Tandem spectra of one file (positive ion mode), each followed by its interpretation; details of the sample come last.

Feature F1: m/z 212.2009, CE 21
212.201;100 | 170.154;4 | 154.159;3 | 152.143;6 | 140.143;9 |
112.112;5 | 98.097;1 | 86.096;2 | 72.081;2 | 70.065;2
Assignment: Composition C13H26NO+; not identified further. Estimated probability 0.99. RT = 12.6 min

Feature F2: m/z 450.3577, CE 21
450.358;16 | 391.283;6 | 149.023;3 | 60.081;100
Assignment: Main product ions: 391.283 C24H39O4+, 60.081 C3H10N+. Composition C27H48NO4+; not identified further. Estimated probability 0.97. RT = 12.7 min

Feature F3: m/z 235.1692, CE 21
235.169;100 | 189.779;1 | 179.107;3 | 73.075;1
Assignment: Composition C15H23O2+; not identified further. Estimated probability 0.93. RT = 12.7 min

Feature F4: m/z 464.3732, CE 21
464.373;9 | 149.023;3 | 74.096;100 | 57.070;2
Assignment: Ion formula probably C28H50NO4+. Estimated probability 0.78. RT = 12.7 min

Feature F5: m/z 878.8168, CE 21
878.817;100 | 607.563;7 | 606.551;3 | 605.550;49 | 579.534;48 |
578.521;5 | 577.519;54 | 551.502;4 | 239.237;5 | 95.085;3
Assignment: triacylglycerol; TG 52:1; C55H104O6; [M+NH4]+. Sum composition; the individual chains are not resolved. RT = 12.8 min

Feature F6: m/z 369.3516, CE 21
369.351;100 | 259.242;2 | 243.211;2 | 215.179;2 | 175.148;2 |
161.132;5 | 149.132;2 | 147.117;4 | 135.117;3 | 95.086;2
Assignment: Fragment formulas: 161.132 C12H17+, 147.117 C11H15+. Composition C27H45+; not identified further. Likely class: Steroids and steroid derivatives. Estimated probability 1.00. RT = 12.8 min

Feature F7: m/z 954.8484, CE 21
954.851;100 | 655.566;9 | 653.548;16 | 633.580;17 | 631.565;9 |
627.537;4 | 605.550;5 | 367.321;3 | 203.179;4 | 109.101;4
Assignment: [M+NH4]+ of TG 58:5, C61H108O6 (rule-based lipid annotation). RT = 12.8 min

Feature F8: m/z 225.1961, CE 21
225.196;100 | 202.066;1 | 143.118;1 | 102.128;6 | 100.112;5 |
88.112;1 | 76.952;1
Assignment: Dicyclohexylurea, O=C(NC1CCCCC1)NC1CCCCC1; C13H24N2O, [M+H]+. No standard was run. Likely class: Organic carbonic acids and derivatives. Estimated probability 0.92. RT = 12.8 min.
Chance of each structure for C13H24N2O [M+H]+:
Dicyclohexylurea, O=C(NC1CCCCC1)NC1CCCCC1, p=0.92
other, p=0.08

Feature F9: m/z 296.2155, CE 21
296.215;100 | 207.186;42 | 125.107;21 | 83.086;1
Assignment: Ion C16H30N3S+; neutral C16H29N3S, RDBE 4; structure open. RT = 12.8 min

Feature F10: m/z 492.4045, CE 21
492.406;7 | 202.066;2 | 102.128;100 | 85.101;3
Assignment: Ion formula probably C30H54NO4+. Estimated probability 0.68. RT = 12.8 min

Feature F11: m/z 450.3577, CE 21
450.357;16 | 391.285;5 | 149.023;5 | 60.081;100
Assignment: Fragments: 391.285 C24H39O4+, 60.081 C3H10N+. Composition C27H48NO4+; not identified further. Estimated probability 0.97. RT = 12.8 min

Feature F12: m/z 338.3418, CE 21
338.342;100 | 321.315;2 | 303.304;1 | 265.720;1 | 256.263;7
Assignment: Composition C22H44NO+; not identified further. Estimated probability 0.96. RT = 12.8 min

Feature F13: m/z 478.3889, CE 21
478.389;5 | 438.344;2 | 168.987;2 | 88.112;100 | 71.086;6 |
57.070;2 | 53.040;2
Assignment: Ion formula probably C29H52NO4+. Likely class: Steroids and steroid derivatives. Estimated probability 0.86. RT = 12.9 min

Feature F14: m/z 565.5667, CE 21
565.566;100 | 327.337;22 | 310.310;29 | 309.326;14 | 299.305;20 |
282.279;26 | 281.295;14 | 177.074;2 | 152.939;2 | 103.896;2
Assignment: Assigned ions: 310.310 C20H40NO+, 282.279 C18H36NO+. Composition C36H73N2O2+; not identified further. Estimated probability 1.00. RT = 12.9 min

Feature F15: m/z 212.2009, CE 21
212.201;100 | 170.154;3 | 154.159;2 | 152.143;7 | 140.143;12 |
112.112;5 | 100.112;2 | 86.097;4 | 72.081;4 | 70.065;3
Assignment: Composition C13H26NO+; not identified further. Estimated probability 0.99. RT = 12.9 min

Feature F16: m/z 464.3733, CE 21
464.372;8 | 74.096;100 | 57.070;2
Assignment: Ion formula probably C28H50NO4+. Estimated probability 0.78. RT = 12.9 min

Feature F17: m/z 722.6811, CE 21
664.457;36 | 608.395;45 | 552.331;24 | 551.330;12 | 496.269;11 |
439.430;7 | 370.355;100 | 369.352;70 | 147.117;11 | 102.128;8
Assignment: Fragment formulas: 439.430 C32H55+, 369.352 C27H45+, 147.117 C11H15+, 102.128 C6H16N+. [M+NH4]+ of CE 22:2, C49H84O2 (rule-based lipid annotation). RT = 12.9 min

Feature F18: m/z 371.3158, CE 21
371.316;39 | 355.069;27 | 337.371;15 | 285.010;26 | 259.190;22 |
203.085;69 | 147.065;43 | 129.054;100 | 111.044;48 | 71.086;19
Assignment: Formula C22H42O4, ion [M+H]+. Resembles Di(2-ethylhexyl) adipate (CCCCC(CC)COC(=O)CCCCC(=O)OCC(CC)CCCC) but not peak for peak; possibly an isomer. Class: Lipids and lipid-like molecules > Fatty Acyls. RT = 12.9 min

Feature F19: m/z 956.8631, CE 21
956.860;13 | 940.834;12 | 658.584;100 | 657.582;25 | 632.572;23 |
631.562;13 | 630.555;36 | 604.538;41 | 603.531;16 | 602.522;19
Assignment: triacylglycerol; TG 58:4; C61H110O6; [M+NH4]+. RT = 12.9 min

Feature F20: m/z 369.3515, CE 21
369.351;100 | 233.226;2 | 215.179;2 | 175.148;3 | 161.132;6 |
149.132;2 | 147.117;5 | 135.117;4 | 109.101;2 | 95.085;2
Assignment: Composition C27H45+; not identified further. Likely class: Steroids and steroid derivatives. Possibly formed in the source. Estimated probability 1.00. RT = 12.9 min

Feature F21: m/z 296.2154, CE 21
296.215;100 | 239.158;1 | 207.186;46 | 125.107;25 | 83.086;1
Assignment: Ion formula probably C16H30N3S+. Estimated probability 0.52. RT = 13.0 min

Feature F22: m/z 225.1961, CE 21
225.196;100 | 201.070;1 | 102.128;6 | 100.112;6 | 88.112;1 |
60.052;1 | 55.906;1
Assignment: Dicyclohexylurea, O=C(NC1CCCCC1)NC1CCCCC1; C13H24N2O, [M+H]+. No standard was run. Likely class: Organic carbonic acids and derivatives. Estimated probability 0.92. RT = 13.0 min.
Chance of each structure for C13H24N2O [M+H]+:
Dicyclohexylurea, O=C(NC1CCCCC1)NC1CCCCC1, p=0.92
other, p=0.08

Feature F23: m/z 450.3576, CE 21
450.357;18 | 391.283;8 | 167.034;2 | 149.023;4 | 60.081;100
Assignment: Fragment formulas: 149.023 C8H5O3+, 60.081 C3H10N+. Composition C27H48NO4+; not identified further. Estimated probability 0.97. RT = 13.0 min

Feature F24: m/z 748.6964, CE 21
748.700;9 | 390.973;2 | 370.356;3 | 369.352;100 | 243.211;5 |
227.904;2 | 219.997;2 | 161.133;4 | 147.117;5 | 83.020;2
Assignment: Lipid: CE 24:3 (C51H86O2, [M+NH4]+). The chain is known only by its carbons and double bonds. RT = 13.0 min

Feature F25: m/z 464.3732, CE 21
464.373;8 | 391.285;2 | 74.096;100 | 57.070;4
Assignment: Ion formula probably C28H50NO4+. Estimated probability 0.78. RT = 13.0 min

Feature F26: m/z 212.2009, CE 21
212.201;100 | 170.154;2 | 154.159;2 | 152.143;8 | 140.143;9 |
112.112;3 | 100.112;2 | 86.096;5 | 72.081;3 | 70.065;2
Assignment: Peaks explained: 170.154 C10H20NO+, 152.143 C10H18N+, 140.143 C9H18N+, 112.112 C7H14N+, 86.096 C5H12N+, 72.081 C4H10N+. Composition C13H26NO+; not identified further. Estimated probability 0.99. RT = 13.0 min

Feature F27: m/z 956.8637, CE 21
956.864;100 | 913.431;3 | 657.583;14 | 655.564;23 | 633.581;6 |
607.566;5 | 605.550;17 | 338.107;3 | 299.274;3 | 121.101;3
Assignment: [M+NH4]+ of TG 58:4, C61H110O6 (rule-based lipid annotation). RT = 13.0 min

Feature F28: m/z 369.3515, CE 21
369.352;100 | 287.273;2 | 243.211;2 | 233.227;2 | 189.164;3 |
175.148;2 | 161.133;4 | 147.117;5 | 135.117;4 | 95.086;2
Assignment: Assigned ions: 189.164 C14H21+, 161.133 C12H17+, 147.117 C11H15+, 135.117 C10H15+. Composition C27H45+; not identified further. Possibly formed in the source. Estimated probability 1.00. RT = 13.1 min

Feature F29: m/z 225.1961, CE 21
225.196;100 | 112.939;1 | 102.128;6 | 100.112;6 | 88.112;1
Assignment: Fragments: 102.128 C6H16N+, 100.112 C6H14N+. Dicyclohexylurea, O=C(NC1CCCCC1)NC1CCCCC1; C13H24N2O, [M+H]+. No standard was run. Likely class: Organic carbonic acids and derivatives. Estimated probability 0.92. RT = 13.1 min.
Chance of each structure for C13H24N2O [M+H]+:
Dicyclohexylurea, O=C(NC1CCCCC1)NC1CCCCC1, p=0.92
other, p=0.08

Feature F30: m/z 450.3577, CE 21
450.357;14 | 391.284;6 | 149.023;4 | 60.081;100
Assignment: Assigned ions: 391.284 C24H39O4+, 60.081 C3H10N+. Composition C27H48NO4+; not identified further. Estimated probability 0.97. RT = 13.1 min

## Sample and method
Source: Homo sapiens; human cytomegalovirus
MS platform: Thermo Orbitrap Exploris 240
Method: positive mode, reversed phase C18
Dose: 100 ug/mL
Treatment: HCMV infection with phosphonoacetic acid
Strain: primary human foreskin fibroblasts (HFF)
Material: cultured primary fibroblast cells
Time: 72 hours post infection
Dataset: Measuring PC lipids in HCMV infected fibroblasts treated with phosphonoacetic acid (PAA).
